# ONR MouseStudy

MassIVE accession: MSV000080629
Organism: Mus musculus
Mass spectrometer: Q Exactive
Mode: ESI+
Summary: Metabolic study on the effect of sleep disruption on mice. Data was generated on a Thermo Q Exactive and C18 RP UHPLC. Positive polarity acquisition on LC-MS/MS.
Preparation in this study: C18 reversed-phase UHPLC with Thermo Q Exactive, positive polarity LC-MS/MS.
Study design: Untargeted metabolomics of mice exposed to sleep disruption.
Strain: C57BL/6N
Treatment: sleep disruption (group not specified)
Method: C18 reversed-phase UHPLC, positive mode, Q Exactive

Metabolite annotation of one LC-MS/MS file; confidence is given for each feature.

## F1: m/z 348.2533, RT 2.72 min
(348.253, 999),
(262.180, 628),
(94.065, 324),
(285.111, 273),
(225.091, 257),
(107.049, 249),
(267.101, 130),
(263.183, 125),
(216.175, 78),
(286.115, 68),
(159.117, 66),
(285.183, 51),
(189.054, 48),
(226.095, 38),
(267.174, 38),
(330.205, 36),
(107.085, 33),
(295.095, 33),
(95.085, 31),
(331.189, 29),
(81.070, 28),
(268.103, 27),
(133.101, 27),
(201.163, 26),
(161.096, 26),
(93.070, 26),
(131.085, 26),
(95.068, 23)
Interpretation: Composition C21H34NO3+; not identified further.

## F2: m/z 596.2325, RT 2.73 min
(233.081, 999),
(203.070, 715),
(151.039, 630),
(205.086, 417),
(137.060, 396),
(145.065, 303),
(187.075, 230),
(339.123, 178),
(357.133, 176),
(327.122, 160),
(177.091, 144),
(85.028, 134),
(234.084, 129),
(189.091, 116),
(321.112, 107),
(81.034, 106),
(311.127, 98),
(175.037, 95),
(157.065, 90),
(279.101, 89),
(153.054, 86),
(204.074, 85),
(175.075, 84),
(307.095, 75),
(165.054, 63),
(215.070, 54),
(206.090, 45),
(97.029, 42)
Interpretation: 8-Hydroxypinoresinol-acetat, C28H34O13, [M+NH4]+, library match (level 2). SMILES c1cc(C2OCC3(OC(C)=O)C(c4ccc(OC5OC(CO)C(O)C(O)C5O)c(OC)c4)OCC23)cc(OC)c1O Regioisomers cannot be ruled out by MS2. Belongs to Lignans, neolignans and related compounds > Lignan glycosides.

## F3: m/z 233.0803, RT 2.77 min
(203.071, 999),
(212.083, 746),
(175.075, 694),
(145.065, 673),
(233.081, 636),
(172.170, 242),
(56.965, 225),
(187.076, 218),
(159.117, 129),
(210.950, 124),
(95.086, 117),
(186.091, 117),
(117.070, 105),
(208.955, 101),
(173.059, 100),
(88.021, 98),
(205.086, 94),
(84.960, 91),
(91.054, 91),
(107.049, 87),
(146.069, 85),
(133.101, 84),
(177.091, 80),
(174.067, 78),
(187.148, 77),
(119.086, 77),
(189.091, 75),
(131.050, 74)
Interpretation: Composition C13H13O4+; not identified further.

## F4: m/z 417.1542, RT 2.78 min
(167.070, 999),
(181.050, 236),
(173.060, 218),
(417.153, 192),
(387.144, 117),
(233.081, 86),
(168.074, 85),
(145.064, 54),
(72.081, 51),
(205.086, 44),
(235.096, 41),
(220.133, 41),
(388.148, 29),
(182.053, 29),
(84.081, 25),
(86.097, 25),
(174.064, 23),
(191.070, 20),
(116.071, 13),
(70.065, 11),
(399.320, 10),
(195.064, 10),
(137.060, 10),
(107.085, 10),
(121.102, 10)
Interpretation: Composition C22H25O8+; not identified further. Class: Furanoid lignans.
Chance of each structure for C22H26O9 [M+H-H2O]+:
26% Ciwujiatone, COc1cc(C(=O)C2COC(c3cc(OC)c(O)c(OC)c3)C2CO)cc(OC)c1O
74% something else

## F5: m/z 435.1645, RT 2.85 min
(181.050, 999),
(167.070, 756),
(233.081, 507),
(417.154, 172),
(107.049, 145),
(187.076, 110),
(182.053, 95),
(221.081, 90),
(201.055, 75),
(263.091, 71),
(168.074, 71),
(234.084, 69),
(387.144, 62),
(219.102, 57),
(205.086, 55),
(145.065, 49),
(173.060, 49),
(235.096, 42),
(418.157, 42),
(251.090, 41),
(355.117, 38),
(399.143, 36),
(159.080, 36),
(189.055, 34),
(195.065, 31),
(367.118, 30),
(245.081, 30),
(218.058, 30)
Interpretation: C22H27O9+; most likely C22H26O9 as [M+H]+. No structure assigned. Class: Furanoid lignans.
Chance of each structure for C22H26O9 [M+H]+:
45% Ciwujiatone, COc1cc(C(=O)C2COC(c3cc(OC)c(O)c(OC)c3)C2CO)cc(OC)c1O
3% COc1cc(C2OCC3C2COC3(O)c2cc(OC)c(O)c(OC)c2)cc(OC)c1O (in silico)
52% something else

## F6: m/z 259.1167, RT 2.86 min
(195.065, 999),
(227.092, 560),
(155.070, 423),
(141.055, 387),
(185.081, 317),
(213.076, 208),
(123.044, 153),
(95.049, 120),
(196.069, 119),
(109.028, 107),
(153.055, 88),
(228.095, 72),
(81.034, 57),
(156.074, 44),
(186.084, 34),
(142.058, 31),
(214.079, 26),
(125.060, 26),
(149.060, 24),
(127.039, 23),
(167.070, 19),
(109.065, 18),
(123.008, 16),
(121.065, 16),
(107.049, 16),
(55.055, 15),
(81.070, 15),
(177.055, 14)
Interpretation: C12H19O6+; most likely C12H18O6 as [M+H]+. No structure assigned.

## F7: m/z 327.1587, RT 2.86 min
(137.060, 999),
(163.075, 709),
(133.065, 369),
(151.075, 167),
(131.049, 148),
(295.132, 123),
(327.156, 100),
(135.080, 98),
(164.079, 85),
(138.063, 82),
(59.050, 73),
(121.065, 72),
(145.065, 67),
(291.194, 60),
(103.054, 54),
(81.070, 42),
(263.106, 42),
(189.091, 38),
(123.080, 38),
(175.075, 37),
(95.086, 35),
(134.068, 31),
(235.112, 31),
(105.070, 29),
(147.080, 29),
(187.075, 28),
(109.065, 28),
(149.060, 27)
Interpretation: Composition C20H23O4+; not identified further.
Chance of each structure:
30% Secoisolariciresinol, COc1cc(CC(CO)C(CO)Cc2ccc(O)c(OC)c2)ccc1O as [M+H-2H2O]+
3% COc1ccc2c(c1)CC(C1COc3ccc(OC)cc3C1)CO2 as [M+H]+
67% something else

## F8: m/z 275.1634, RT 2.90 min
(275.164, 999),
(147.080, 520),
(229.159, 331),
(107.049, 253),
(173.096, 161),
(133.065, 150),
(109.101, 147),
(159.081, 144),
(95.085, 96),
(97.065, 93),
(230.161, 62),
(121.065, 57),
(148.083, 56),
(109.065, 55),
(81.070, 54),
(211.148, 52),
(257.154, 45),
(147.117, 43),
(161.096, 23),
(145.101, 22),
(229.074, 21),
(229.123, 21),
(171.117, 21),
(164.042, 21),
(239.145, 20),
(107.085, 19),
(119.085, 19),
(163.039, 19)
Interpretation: C17H23O3+; most likely C17H22O3 as [M+H]+. No structure assigned. Class: Prenol lipids.
Chance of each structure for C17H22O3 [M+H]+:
37% Podocarpic acid, CC1(C(=O)O)CCCC2(C)c3cc(O)ccc3CCC12
9% 13-Hydroxy-8,11,13-podocarpatrien-18-oic acid, CC1(C(=O)O)CCCC2(C)c3ccc(O)cc3CCC12
7% CC12CCC(=O)C=C1CCC1C2=CCCC1(C)C(=O)O
47% something else

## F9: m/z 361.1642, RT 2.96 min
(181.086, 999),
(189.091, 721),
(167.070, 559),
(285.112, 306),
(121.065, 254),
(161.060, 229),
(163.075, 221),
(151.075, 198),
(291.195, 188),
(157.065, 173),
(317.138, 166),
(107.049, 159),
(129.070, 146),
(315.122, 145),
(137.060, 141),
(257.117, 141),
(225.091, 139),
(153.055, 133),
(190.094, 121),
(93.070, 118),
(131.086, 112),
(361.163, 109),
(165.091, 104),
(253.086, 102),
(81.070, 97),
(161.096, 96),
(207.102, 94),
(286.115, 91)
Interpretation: Fragments: 285.112 C17H17O4+, 189.091 C12H13O2+, 181.086 C10H13O3+, 167.070 C9H11O3+, 161.060 C10H9O2+, 121.065 C8H9O+. Composition C20H25O6+; not identified further.

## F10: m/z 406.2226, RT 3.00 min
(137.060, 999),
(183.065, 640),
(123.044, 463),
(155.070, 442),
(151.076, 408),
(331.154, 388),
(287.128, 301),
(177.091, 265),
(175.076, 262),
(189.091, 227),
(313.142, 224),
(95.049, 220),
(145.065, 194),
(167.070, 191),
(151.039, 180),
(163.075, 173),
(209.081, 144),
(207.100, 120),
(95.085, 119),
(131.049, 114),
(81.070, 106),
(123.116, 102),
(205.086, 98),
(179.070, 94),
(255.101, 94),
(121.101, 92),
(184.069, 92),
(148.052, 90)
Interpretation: C22H32NO6+; most likely C22H28O6 as [M+NH4]+. No structure assigned.

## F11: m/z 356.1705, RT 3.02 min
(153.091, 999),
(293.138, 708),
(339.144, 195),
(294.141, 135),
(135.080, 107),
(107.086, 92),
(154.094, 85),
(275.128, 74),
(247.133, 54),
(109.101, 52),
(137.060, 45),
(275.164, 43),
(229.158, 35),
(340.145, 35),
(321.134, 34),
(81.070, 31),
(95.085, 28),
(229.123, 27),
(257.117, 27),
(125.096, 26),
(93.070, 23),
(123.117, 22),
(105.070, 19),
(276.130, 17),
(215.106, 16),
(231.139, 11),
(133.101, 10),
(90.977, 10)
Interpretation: Assigned ions: 339.144 C17H23O7+, 293.138 C16H21O5+, 275.128 C16H19O4+, 153.091 C9H13O2+, 135.080 C9H11O+, 107.086 C8H11+. C17H26NO7+; most likely C17H22O7 as [M+NH4]+. No structure assigned.

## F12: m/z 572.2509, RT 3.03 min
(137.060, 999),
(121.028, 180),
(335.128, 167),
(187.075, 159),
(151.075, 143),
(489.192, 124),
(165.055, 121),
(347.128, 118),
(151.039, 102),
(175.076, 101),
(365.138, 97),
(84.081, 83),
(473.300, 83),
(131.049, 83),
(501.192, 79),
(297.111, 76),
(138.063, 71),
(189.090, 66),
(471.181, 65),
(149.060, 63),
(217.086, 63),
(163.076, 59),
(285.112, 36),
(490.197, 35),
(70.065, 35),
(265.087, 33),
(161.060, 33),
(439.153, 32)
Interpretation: C30H38NO10+; most likely C30H34O10 as [M+NH4]+. No structure assigned.
